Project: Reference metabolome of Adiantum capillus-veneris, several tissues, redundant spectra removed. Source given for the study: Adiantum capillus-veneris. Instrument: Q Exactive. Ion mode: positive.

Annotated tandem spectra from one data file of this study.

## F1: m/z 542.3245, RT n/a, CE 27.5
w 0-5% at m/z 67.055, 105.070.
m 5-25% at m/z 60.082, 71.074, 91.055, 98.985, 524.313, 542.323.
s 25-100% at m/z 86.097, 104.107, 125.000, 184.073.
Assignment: LPC 20:5, C28H48NO7P, [M+H]+; lysophosphatidylcholine by its class-specific fragments.
Peak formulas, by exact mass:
- 60.082 = C3H10N+
- 67.055 = C5H7+
- 86.097 = C5H12N+
- 91.055 = C7H7+
- 98.985 = H4O4P+
- 104.107 = C5H14NO+
- 105.070 = C8H9+
- 125.000 = C2H6O4P+
- 184.073 = C5H15NO4P+
- 524.313 = C28H47NO6P+ (H2O lost)
- 542.323 = C28H49NO7P+ (precursor)

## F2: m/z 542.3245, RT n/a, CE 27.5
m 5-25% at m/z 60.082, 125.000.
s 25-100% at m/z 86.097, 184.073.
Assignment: Lipid: LPC 20:5 (C28H48NO7P, [M+H]+).
Peak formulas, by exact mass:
- 60.082 = C3H10N+
- 86.097 = C5H12N+
- 125.000 = C2H6O4P+
- 184.073 = C5H15NO4P+

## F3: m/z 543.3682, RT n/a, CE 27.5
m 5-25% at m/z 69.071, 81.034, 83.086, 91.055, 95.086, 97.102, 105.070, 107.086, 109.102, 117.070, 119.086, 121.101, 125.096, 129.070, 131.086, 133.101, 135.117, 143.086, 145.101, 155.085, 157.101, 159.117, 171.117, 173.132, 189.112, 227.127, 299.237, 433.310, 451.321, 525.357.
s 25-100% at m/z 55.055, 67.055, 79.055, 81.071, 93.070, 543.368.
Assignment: The ion is C33H51O6+.
Peak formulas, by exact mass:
- 55.055 = C4H7+
- 67.055 = C5H7+
- 69.071 = C5H9+
- 79.055 = C6H7+
- 81.034 = C5H5O+
- 81.071 = C6H9+
- 83.086 = C6H11+
- 91.055 = C7H7+
- 93.070 = C7H9+
- 95.086 = C7H11+
- 97.102 = C7H13+
- 105.070 = C8H9+
- 107.086 = C8H11+
- 109.102 = C8H13+
- 117.070 = C9H9+
- 119.086 = C9H11+
- 121.101 = C9H13+
- 125.096 = C8H13O+
- 129.070 = C10H9+
- 131.086 = C10H11+
- 133.101 = C10H13+
- 135.117 = C10H15+
- 143.086 = C11H11+
- 145.101 = C11H13+
- 155.085 = C12H11+
- 157.101 = C12H13+
- 159.117 = C12H15+
- 171.117 = C13H15+
- 173.132 = C13H17+
- 189.112 = C9H17O4+
- 299.237 = C21H31O+
- 451.321 = C30H43O3+ (C3H8O3 lost)
- 525.357 = C33H49O5+ (H2O lost)
- 543.368 = C33H51O6+ (precursor)

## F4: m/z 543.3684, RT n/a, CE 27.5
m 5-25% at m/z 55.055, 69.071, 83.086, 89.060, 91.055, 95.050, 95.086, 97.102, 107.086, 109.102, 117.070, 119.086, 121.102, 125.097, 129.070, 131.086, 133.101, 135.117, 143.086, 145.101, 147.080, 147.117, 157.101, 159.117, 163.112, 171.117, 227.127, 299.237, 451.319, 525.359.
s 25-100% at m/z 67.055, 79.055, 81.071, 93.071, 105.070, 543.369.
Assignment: The ion is C33H51O6+.
Peak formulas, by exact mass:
- 55.055 = C4H7+
- 67.055 = C5H7+
- 69.071 = C5H9+
- 79.055 = C6H7+
- 81.071 = C6H9+
- 83.086 = C6H11+
- 91.055 = C7H7+
- 93.071 = C7H9+
- 95.050 = C6H7O+
- 95.086 = C7H11+
- 97.102 = C7H13+
- 105.070 = C8H9+
- 107.086 = C8H11+
- 109.102 = C8H13+
- 117.070 = C9H9+
- 119.086 = C9H11+
- 121.102 = C9H13+
- 125.097 = C8H13O+
- 129.070 = C10H9+
- 131.086 = C10H11+
- 133.101 = C10H13+
- 135.117 = C10H15+
- 143.086 = C11H11+
- 145.101 = C11H13+
- 147.080 = C10H11O+
- 147.117 = C11H15+
- 157.101 = C12H13+
- 159.117 = C12H15+
- 163.112 = C11H15O+
- 171.117 = C13H15+
- 227.127 = C12H19O4+
- 299.237 = C21H31O+
- 525.359 = C33H49O5+ (H2O lost)
- 543.369 = C33H51O6+ (precursor)

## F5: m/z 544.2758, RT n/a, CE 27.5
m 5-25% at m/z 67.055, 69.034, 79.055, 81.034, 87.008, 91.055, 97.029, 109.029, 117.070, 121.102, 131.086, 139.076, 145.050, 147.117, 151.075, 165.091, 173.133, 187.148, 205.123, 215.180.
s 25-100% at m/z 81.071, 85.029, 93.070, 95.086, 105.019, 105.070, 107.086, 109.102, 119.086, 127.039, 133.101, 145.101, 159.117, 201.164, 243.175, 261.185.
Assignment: Likely formula C26H38O11 ([M+NH4]+, ion C26H42NO11+).
Peak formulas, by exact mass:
- 67.055 = C5H7+
- 69.034 = C4H5O+
- 79.055 = C6H7+
- 81.034 = C5H5O+
- 81.071 = C6H9+
- 85.029 = C4H5O2+
- 87.008 = C3H3O3+
- 91.055 = C7H7+
- 93.070 = C7H9+
- 95.086 = C7H11+
- 97.029 = C5H5O2+
- 105.019 = C3H5O4+
- 105.070 = C8H9+
- 107.086 = C8H11+
- 109.029 = C6H5O2+
- 109.102 = C8H13+
- 117.070 = C9H9+
- 119.086 = C9H11+
- 121.102 = C9H13+
- 127.039 = C6H7O3+
- 131.086 = C10H11+
- 133.101 = C10H13+
- 139.076 = C8H11O2+
- 145.050 = C6H9O4+
- 145.101 = C11H13+
- 147.117 = C11H15+
- 151.075 = C9H11O2+
- 159.117 = C12H15+
- 165.091 = C10H13O2+
- 173.133 = C13H17+
- 187.148 = C14H19+
- 201.164 = C15H21+
- 205.123 = C13H17O2+
- 215.180 = C16H23+
- 243.175 = C17H23O+
- 261.185 = C17H25O2+

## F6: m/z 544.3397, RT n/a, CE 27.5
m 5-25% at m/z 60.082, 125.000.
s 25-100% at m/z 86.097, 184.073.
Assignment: lysophosphatidylcholine; LPC 20:4; C28H50NO7P; [M+H]+.
Peak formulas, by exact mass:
- 60.082 = C3H10N+
- 86.097 = C5H12N+
- 125.000 = C2H6O4P+
- 184.073 = C5H15NO4P+

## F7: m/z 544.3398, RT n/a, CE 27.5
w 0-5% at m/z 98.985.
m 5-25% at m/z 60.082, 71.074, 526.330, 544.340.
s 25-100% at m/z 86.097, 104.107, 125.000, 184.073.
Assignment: lysophosphatidylcholine; LPC 20:4; C28H50NO7P; [M+H]+.
Peak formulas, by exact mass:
- 60.082 = C3H10N+
- 86.097 = C5H12N+
- 98.985 = H4O4P+
- 104.107 = C5H14NO+
- 125.000 = C2H6O4P+
- 184.073 = C5H15NO4P+
- 526.330 = C28H49NO6P+ (H2O lost)
- 544.340 = C28H51NO7P+ (precursor)

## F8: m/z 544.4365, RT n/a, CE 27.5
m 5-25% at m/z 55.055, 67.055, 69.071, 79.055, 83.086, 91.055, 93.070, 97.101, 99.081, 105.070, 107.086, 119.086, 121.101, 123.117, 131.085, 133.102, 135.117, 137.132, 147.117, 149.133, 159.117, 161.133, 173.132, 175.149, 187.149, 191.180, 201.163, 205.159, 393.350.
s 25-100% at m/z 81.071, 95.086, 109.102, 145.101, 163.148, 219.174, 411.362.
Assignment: Ion formula probably C34H58NO4+.
Peak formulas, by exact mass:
- 55.055 = C4H7+
- 67.055 = C5H7+
- 69.071 = C5H9+
- 79.055 = C6H7+
- 81.071 = C6H9+
- 83.086 = C6H11+
- 91.055 = C7H7+
- 93.070 = C7H9+
- 95.086 = C7H11+
- 97.101 = C7H13+
- 99.081 = C6H11O+
- 105.070 = C8H9+
- 107.086 = C8H11+
- 109.102 = C8H13+
- 119.086 = C9H11+
- 121.101 = C9H13+
- 123.117 = C9H15+
- 131.085 = C10H11+
- 133.102 = C10H13+
- 135.117 = C10H15+
- 137.132 = C10H17+
- 145.101 = C11H13+
- 147.117 = C11H15+
- 149.133 = C11H17+
- 159.117 = C12H15+
- 161.133 = C12H17+
- 163.148 = C12H19+
- 173.132 = C13H17+
- 175.149 = C13H19+
- 187.149 = C14H19+
- 191.180 = C14H23+
- 201.163 = C15H21+
- 205.159 = C14H21O+
- 219.174 = C15H23O+
- 411.362 = C29H47O+
